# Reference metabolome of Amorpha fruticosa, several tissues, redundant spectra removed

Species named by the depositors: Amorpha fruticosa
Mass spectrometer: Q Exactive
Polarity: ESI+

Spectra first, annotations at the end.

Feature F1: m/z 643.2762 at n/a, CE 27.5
204.066 100 C11H10NO3+
611.250 75 C34H35N4O7+
172.040 49 C10H6NO2+
458.172 36 C26H24N3O5+
399.158 23 C24H21N3O3+•
357.145 21 C19H21N2O5+
287.139 20 C16H19N2O3+
416.161 16 C24H22N3O4+
398.150 15 C24H20N3O3+
446.171 13 C25H24N3O5+
490.198 12 C27H28N3O6+
227.118 12 C14H15N2O+
166.087 12 C9H12NO2+
144.045 12
269.129 11 C16H17N2O2+
108.081 10
190.050 10 C10H8NO3+
325.118 10 C18H17N2O4+
225.103 9
138.092 9 C8H12NO+
593.241 9 C34H33N4O6+
271.108 8 C15H15N2O3+
297.124 7 C17H17N2O3+
569.242 7
136.076 7 C8H10NO+
110.097 7
283.108 6 C16H15N2O3+
356.138 6
120.081 6
323.102 6
146.060 5
285.124 5 C16H17N2O3+
273.124 5 C15H17N2O3+
162.055 5
342.125 5
116.050 5
Feature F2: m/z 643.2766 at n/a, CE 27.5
611.250 100 C34H35N4O7+
458.171 52 C26H24N3O5+
520.209 49
204.066 48 C11H10NO3+
522.224 32
172.039 29 C10H6NO2+
399.158 27 C24H21N3O3+•
325.118 27
166.086 21 C9H12NO2+
357.145 21 C19H21N2O5+
279.113 20 C17H15N2O2+
416.161 20 C24H22N3O4+
190.050 19 C10H8NO3+
269.129 19 C16H17N2O2+
398.150 18 C24H20N3O3+
287.139 18 C16H19N2O3+
446.170 18 C22H26N2O8+•
263.118 18
110.097 16
138.091 15 C8H12NO+
136.076 15 C8H10NO+
227.118 15 C14H15N2O+
108.081 14
490.199 13 C27H28N3O6+
120.081 12
593.240 12 C34H33N4O6+
96.081 12
285.124 12 C16H17N2O3+
225.103 11
337.118 11
271.107 11 C15H15N2O3+
249.102 10
251.118 10
250.110 10
297.124 10 C17H17N2O3+
367.128 10
Feature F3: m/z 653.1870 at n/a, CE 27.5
285.076 100 C16H13O5+
315.086 20 C17H15O6+
270.052 17 C15H10O5+•
253.050 8 C15H9O4+
137.024 8 C7H5O3+
225.055 8 C14H9O3+
Feature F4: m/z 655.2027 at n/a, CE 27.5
493.150 100 C27H25O9+
255.065 52 C15H11O4+
285.076 32 C16H13O5+
283.060 25 C16H11O5+
313.071 24 C17H13O6+
655.200 12 C33H35O14+ (precursor)
475.141 10 C27H23O8+
85.029 6 C4H5O2+
315.086 5 C17H15O6+
284.068 5
69.034 4 C4H5O+
161.060 4 C10H9O2+
214.062 4
Feature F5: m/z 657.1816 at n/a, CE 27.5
391.118 100 C23H19O6+
409.128 11 C23H21O7+
361.071 9 C21H13O6+
381.133 5 C22H21O6+
333.075 5 C20H13O5+
347.092 5 C21H15O5+
376.094 4
Feature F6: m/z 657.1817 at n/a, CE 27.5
365.139 100 C22H21O5+
393.133 68 C23H21O6+
409.128 35 C23H21O7+
381.134 22 C22H21O6+
191.070 17 C11H11O3+
391.118 15 C23H19O6+
335.091 12 C20H15O5+
349.108 10 C21H17O5+
187.039 9 C11H7O3+
321.111 9
203.070 7 C12H11O3+
347.092 7 C21H15O5+
333.113 5 C21H17O4+
361.107 5 C22H17O5+
147.044 5 C9H7O2+
175.039 4 C10H7O3+
347.129 4 C22H19O4+
263.070 4 C17H11O3+
Feature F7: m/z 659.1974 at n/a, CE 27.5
411.144 100 C23H23O7+
393.133 70 C23H21O6+
350.079 44 C20H14O6+•
351.086 20 C20H15O6+
307.060 13 C18H11O5+
291.065 13 C18H11O4+
311.091 12 C18H15O5+
365.139 12 C22H21O5+
335.055 11 C19H11O6+
659.195 11 C32H35O15+ (precursor)
333.112 10 C21H17O4+
279.065 10 C17H11O4+
85.029 10 C4H5O2+
336.062 8
380.125 8
69.034 7 C4H5O+
362.115 7
320.068 7
573.196 7
379.117 7
319.060 7 C19H11O5+
347.092 7 C21H15O5+
127.039 7 C6H7O3+
191.070 7 C11H11O3+
264.042 7
303.029 7
351.124 7 C21H19O5+
81.034 6 C5H5O+
276.042 6
361.108 6 C22H17O5+
305.044 5
97.029 5 C5H5O2+
339.087 5 C19H15O6+
318.087 5
321.076 5 C19H13O5+
109.029 4 C6H5O2+
Feature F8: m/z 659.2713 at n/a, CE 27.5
243.113 100 C14H15N2O2+
285.124 94 C16H17N2O3+
303.134 85 C16H19N2O4+
204.066 47 C11H10NO3+
172.039 35 C10H6NO2+
198.092 23 C13H12NO+
215.118 19 C13H15N2O+
641.261 13 C35H37N4O8+
166.087 12 C9H12NO2+
325.118 11
138.091 10 C8H12NO+
144.044 9 C9H6NO+
627.244 9
659.265 9 C35H39N4O9+ (precursor)
136.076 8 C8H10NO+
301.120 8
190.050 7 C10H8NO3+
255.112 7 C15H15N2O2+
110.097 7 C7H12N+
226.087 7 C14H12NO2+
120.081 7 C8H10N+
124.076 7 C7H10NO+
108.081 6 C7H10N+
187.123 6 C12H15N2+
122.061 5 C7H8NO+
257.129 5 C15H17N2O2+
474.165 5
96.081 5 C6H10N+
170.097 5 C12H12N+
371.125 5 C19H19N2O6+
212.109 4
357.146 4 C19H21N2O5+
93.070 4 C7H9+
Feature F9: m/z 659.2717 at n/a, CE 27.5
472.151 100 C26H22N3O6+
641.261 69 C35H37N4O8+
150.092 44 C9H12NO+
504.174 35
454.140 28 C26H20N3O5+
249.102 25 C16H13N2O+
609.235 19 C34H33N4O7+
122.097 19 C8H12N+
623.251 19 C35H35N4O7+
277.098 16 C17H13N2O2+
400.168 13
356.140 13 C22H18N3O2+
107.073 12 C7H9N+•
398.150 11 C24H20N3O3+
426.146 11 C25H20N3O4+
384.133 10 C20H20N2O6+•
428.160 10 C25H22N3O4+
460.190 10
591.226 6 C34H31N4O6+
442.181 6 C19H28N3O9+
352.145 6 C23H18N3O+
492.176 6 C26H26N3O7+
342.124 6 C21H16N3O2+
444.154 6
365.139 5 C22H21O5+
399.161 5
309.122 5
328.145 5 C21H18N3O+
382.160 5 C17H24N3O7+
291.113 5 C18H15N2O2+
250.110 5
370.158 5
235.087 4 C15H11N2O+
383.128 4 C25H19O4+
261.103 4
522.187 4 C27H28N3O8+
Feature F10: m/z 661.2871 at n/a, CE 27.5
204.066 100 C11H10NO3+
611.250 78 C34H35N4O7+
303.134 70 C16H19N2O4+
172.039 56 C10H6NO2+
474.166 52 C26H24N3O6+
150.091 29 C9H12NO+
415.153 26 C24H21N3O4+•
506.192 25 C27H28N3O7+
341.150 22 C19H21N2O4+
243.113 18 C14H15N2O2+
309.123 18 C18H17N2O3+
508.208 14 C27H30N3O7+
108.081 14 C7H10N+
122.097 14 C8H12N+
414.144 14
432.152 13
285.123 12 C16H17N2O3+
386.151 12 C23H20N3O3+
343.130 10 C18H19N2O5+
166.086 10 C9H12NO2+
190.050 10 C10H8NO3+
144.045 10 C9H6NO+
387.157 10
281.129 9 C17H17N2O2+
325.118 9 C18H17N2O4+
107.073 8
593.239 8 C34H33N4O6+
456.157 8 C26H22N3O5+
146.060 8 C9H8NO+
120.081 7 C8H10N+
297.124 7 C17H17N2O3+
643.271 7
138.092 7 C8H12NO+
283.108 7 C16H15N2O3+
257.128 7 C15H17N2O2+
116.050 7 C8H6N+
Feature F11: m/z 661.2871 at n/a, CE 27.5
611.251 100 C34H35N4O7+
474.166 85 C26H24N3O6+
303.134 54 C16H19N2O4+
150.092 48 C9H12NO+
309.123 45 C18H17N2O3+
204.066 40 C11H10NO3+
285.123 40 C16H17N2O3+
108.081 35 C7H10N+
415.153 28
172.039 25 C10H6NO2+
190.050 22 C10H8NO3+
122.097 21 C8H12N+
413.162 21 C24H21N4O3+
243.113 21 C14H15N2O2+
432.156 18 C24H22N3O5+
414.146 18 C24H20N3O4+
506.194 17 C27H28N3O7+
386.150 15 C23H20N3O3+
593.240 14 C34H33N4O6+
456.155 12 C26H22N3O5+
462.167 12 C25H24N3O6+
107.073 10 C7H9N+•
146.060 10 C9H8NO+
569.240 9 C32H33N4O6+
144.045 9 C9H6NO+
283.108 9 C16H15N2O3+
281.127 9
404.162 9 C23H22N3O4+
341.152 8
257.129 7 C15H17N2O2+
311.139 7 C18H19N2O3+
323.103 7 C18H15N2O4+
358.155 7 C22H20N3O2+
287.102 7 C15H15N2O4+
583.253 6
116.050 6 C8H6N+
Feature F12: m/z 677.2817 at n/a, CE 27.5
204.066 100 C11H10NO3+
627.246 74 C34H35N4O8+
172.040 44 C10H6NO2+
474.167 33 C26H24N3O6+
303.135 28 C16H19N2O4+
357.145 27 C19H21N2O5+
506.193 14 C27H28N3O7+
462.165 14 C22H26N2O9+•
415.152 14 C24H21N3O4+•
432.156 14 C24H22N3O5+
166.086 12 C9H12NO2+
190.050 12 C10H8NO3+
243.113 11 C14H15N2O2+
110.097 10 C7H12N+
386.150 10 C23H20N3O3+
285.123 10 C16H17N2O3+
138.092 9 C8H12NO+
325.119 9 C18H17N2O4+
144.045 9 C9H6NO+
120.081 9 C8H10N+
136.076 8 C8H10NO+
414.145 8 C24H20N3O4+
108.081 8 C7H10N+
609.232 7
456.154 6
94.066 6 C6H8N+
162.055 5 C9H8NO2+
273.123 5 C15H17N2O3+
96.081 5 C6H10N+
116.050 5 C8H6N+
176.071 5 C10H10NO2+
287.102 5 C15H15N2O4+
387.155 5
585.232 5
283.107 4 C16H15N2O3+
134.060 4 C8H8NO+
Feature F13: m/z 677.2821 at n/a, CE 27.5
627.245 100 C34H35N4O8+
474.167 46 C26H24N3O6+
204.066 41 C11H10NO3+
325.119 38 C18H17N2O4+
303.134 27 C16H19N2O4+
285.124 25 C16H17N2O3+
172.039 22 C10H6NO2+
415.153 19 C24H21N3O4+•
190.050 18 C10H8NO3+
462.166 16 C25H24N3O6+
166.086 16 C9H12NO2+
414.145 15 C24H20N3O4+
243.113 15 C14H15N2O2+
609.235 13 C34H33N4O7+
432.156 13 C24H22N3O5+
108.081 13 C7H10N+
138.092 13 C8H12NO+
110.097 13 C7H12N+
357.146 13 C19H21N2O5+
120.081 13 C8H10N+
386.150 11 C23H20N3O3+
297.124 10 C17H17N2O3+
96.081 9 C6H10N+
456.156 9 C26H22N3O5+
136.076 9 C8H10NO+
506.193 8 C27H28N3O7+
124.076 8 C7H10NO+
122.060 7 C7H8NO+
299.139 7 C17H19N2O3+
273.123 6 C15H17N2O3+
283.108 6 C16H15N2O3+
358.157 6
323.104 6
146.060 6 C9H8NO+
144.044 6 C9H6NO+
287.103 6 C15H15N2O4+
Feature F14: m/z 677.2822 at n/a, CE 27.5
204.066 100 C11H10NO3+
627.246 66 C34H35N4O8+
172.039 50 C10H6NO2+
474.167 31 C26H24N3O6+
303.134 25 C16H19N2O4+
357.145 20 C19H21N2O5+
415.152 17 C24H21N3O4+•
166.086 15 C9H12NO2+
432.157 13 C24H22N3O5+
138.091 12 C8H12NO+
285.123 12 C16H17N2O3+
373.140 12 C19H21N2O6+
506.193 11 C27H28N3O7+
462.166 11 C25H24N3O6+
144.045 11 C9H6NO+
325.119 10 C18H17N2O4+
190.050 10 C10H8NO3+
243.113 10 C14H15N2O2+
414.146 9 C24H20N3O4+
108.081 9 C7H10N+
110.097 9 C7H12N+
386.151 8 C23H20N3O3+
136.076 8 C8H10NO+
120.081 8 C8H10N+
96.081 7 C6H10N+
313.120 7
609.235 7 C34H33N4O7+
297.123 7 C17H17N2O3+
287.102 6
94.066 6 C6H8N+
659.270 6
122.060 5 C7H8NO+
162.055 5 C9H8NO2+
585.235 5 C32H33N4O7+
358.155 5 C22H20N3O2+
404.159 5
Feature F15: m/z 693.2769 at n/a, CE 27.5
536.203 100 C28H30N3O8+
351.098 63 C19H15N2O5+
166.087 49 C9H12NO2+
383.124 34 C20H19N2O6+
138.091 33 C8H12NO+
371.124 31 C19H19N2O6+
249.102 29 C16H13N2O+
110.097 28 C7H12N+
277.097 28 C17H13N2O2+
279.113 26 C17H15N2O2+
504.177 23 C27H26N3O7+
505.185 22
307.108 22 C18H15N2O3+
120.081 19 C8H10N+
265.097 17 C16H13N2O2+
305.092 17 C18H13N2O3+
96.081 16 C6H10N+
237.102 15 C15H13N2O+
323.102 14 C18H15N2O4+
94.066 13 C6H8N+
122.060 13 C7H8NO+
136.076 13 C8H10NO+
333.087 12 C19H13N2O4+
311.103 12 C17H15N2O4+
267.114 12 C16H15N2O2+
295.108 11 C17H15N2O3+
108.081 11 C7H10N+
278.105 11 C17H14N2O2+•
251.118 11 C16H15N2O+
102.055 10 C4H8NO2+
279.077 10 C16H11N2O3+
235.087 10 C15H11N2O+
537.209 9
250.110 9
209.107 8 C14H13N2+
264.090 8
Feature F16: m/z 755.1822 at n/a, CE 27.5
507.129 100 C27H23O10+
269.045 78 C15H9O5+
297.039 40 C16H9O6+
299.055 18 C16H11O6+
489.118 15 C27H21O9+
239.034 12
183.044 9 C12H7O2+
85.029 9 C4H5O2+
155.049 8 C11H7O+
298.047 7
127.039 7 C6H7O3+
69.034 7 C4H5O+
81.034 6 C5H5O+
117.034 5 C8H5O+
211.039 5 C13H7O3+
191.070 4 C11H11O3+
167.070 4 C9H11O3+
241.050 4 C14H9O4+
Feature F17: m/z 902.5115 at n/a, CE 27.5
283.154 100 C15H23O5+
335.258 62 C21H35O3+
543.368 55 C33H51O6+
81.071 40 C6H9+
93.070 37 C7H9+
67.055 36 C5H7+
79.055 33 C6H7+
95.086 27 C7H11+
107.086 20 C8H11+
91.055 20 C7H7+
163.112 20 C11H15O+
121.101 18 C9H13+
135.117 18 C10H15+
145.101 18 C11H13+
85.029 17 C4H5O2+
105.070 15 C8H9+
119.086 14 C9H11+
261.222 13 C18H29O+
81.034 13 C5H5O+
109.102 13 C8H13+
83.086 11 C6H11+
91.040 11 C3H7O3+
227.128 11 C12H19O4+
97.029 10 C5H5O2+
117.070 9 C9H9+
83.050 9 C5H7O+
69.071 9 C5H9+
131.086 9 C10H11+
95.050 8 C6H7O+
209.118 7 C12H17O3+
133.101 7 C10H13+
123.081 6 C8H11O+
83.013 6 C4H3O2+
107.049 6 C7H7O+
561.378 6 C33H53O7+
525.354 5
Feature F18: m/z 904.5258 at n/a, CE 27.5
545.384 100 C33H53O6+
335.258 49 C21H35O3+
81.071 32 C6H9+
67.055 32 C5H7+
81.034 31 C5H5O+
285.170 30 C15H25O5+
93.070 27 C7H9+
79.055 26 C6H7+
211.133 25 C12H19O3+
95.086 24 C7H11+
91.055 19 C7H7+
193.122 18 C12H17O2+
85.029 18 C4H5O2+
105.070 15 C8H9+
83.086 15 C6H11+
95.050 14 C6H7O+
119.086 13 C9H11+
121.101 13 C9H13+
107.086 12 C8H11+
133.101 9 C10H13+
147.117 9 C11H15+
131.086 9 C10H11+
69.071 9 C5H9+
157.101 8 C12H13+
109.101 8 C8H13+
527.373 8 C33H51O5+
175.112 7 C12H15O+
267.159 7 C15H23O4+
83.050 7 C5H7O+
135.117 7 C10H15+
97.029 6 C5H5O2+
111.081 6 C7H11O+
261.221 6 C18H29O+
546.386 5
129.070 5 C10H9+
336.262 4

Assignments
F1 (643.2762): Tentative: Ep-PxB-6 (C35H38N4O8, [M+H]+), C=CC1=C(C)C(=Cc2[nH]c(C3c4[nH]c(Cc5[nH]c(C=O)c(C)c5CCO)c(C)c4C(=O)C3C(=O)OC)c(CCC(=O)O)c2C)NC1=O, or a close isomer.
F2 (643.2766): Formula C35H38N4O8, ion [M+H]+. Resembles Ep-PxB-6 (C=CC1=C(C)C(=Cc2[nH]c(C3c4[nH]c(Cc5[nH]c(C=O)c(C)c5CCO)c(C)c4C(=O)C3C(=O)OC)c(CCC(=O)O)c2C)NC1=O) but not peak for peak; possibly an isomer.
F3 (653.1870): Composition C33H33O14+; not identified further. Class: Isoflavonoids.
F4 (655.2027): C33H35O14+; most likely C33H34O14 as [M+H]+. No structure assigned. Class: Isoflavonoids. Confidence 0.98.
F5 (657.1816): Best ion formula, uncertain: C32H33O15+.
Structure candidates for C32H32O15 [M+H]+, most likely first: O=C1OC2(c3ccc(OC4OC(CO)C(O)C(O)C4O)cc3Oc3cc(OC4OC(CO)C(O)C(O)C4O)ccc32)c2ccccc21: 0.12; something else: 0.88
F6 (657.1817): Best ion formula, uncertain: C32H33O15+.
F7 (659.1974): C32H35O15+; most likely C32H34O15 as [M+H]+. No structure assigned.
F8 (659.2713): C35H39N4O9+; most likely C35H38N4O9 as [M+H]+. No structure assigned. Class: Tetrapyrroles and derivatives.
Structure candidates for C35H38N4O9 [M+H]+, most likely first: COC(=O)C1C(=O)c2c([nH]c(Cc3[nH]c(C=O)c(C)c3CCO)c2C)C1c1[nH]c(C=C2NC(=O)C(C3CO3)=C2C)c(C)c1CCC(=O)O (in silico): 0.10; something else: 0.90
F9 (659.2717): C35H39N4O9+; most likely C35H38N4O9 as [M+H]+. No structure assigned. Class: Tetrapyrroles and derivatives.
F10 (661.2871): C35H41N4O9+; most likely C35H40N4O9 as [M+H]+. No structure assigned. Class: Tetrapyrroles and derivatives. Confidence 0.96.
Structure candidates for C35H40N4O9 [M+H]+, most likely first: CCc1c(Cc2[nH]c3c(c2C)C(=O)C(C(=O)OC)C3c2[nH]c(C=C3NC(=O)C(C(O)CO)=C3C)c(C)c2CCC(=O)O)[nH]c(C=O)c1C (in silico): 0.20; something else: 0.80
F11 (661.2871): C35H41N4O9+; most likely C35H40N4O9 as [M+H]+. No structure assigned. Class: Tetrapyrroles and derivatives.
Structure candidates for C35H40N4O9 [M+H]+, most likely first: CCc1c(Cc2[nH]c3c(c2C)C(=O)C(C(=O)OC)C3c2[nH]c(C=C3NC(=O)C(C(O)CO)=C3C)c(C)c2CCC(=O)O)[nH]c(C=O)c1C (in silico): 0.20; something else: 0.80
F12 (677.2817): C35H41N4O10+; most likely C35H40N4O10 as [M+H]+. No structure assigned. Class: Tetrapyrroles and derivatives.
F13 (677.2821): C35H41N4O10+; most likely C35H40N4O10 as [M+H]+. No structure assigned. Class: Tetrapyrroles and derivatives. Confidence 0.98.
F14 (677.2822): C35H41N4O10+; most likely C35H40N4O10 as [M+H]+. No structure assigned. Class: Tetrapyrroles and derivatives. Confidence 0.96.
F15 (693.2769): C35H41N4O11+; most likely C35H40N4O11 as [M+H]+. No structure assigned. Class: Tetrapyrroles and derivatives.
F16 (755.1822): Best ion formula, uncertain: C36H35O18+.
F17 (902.5115): C45H76NO17+; most likely C45H72O17 as [M+NH4]+. No structure assigned.
F18 (904.5258): C45H78NO17+; most likely C45H74O17 as [M+NH4]+. No structure assigned.
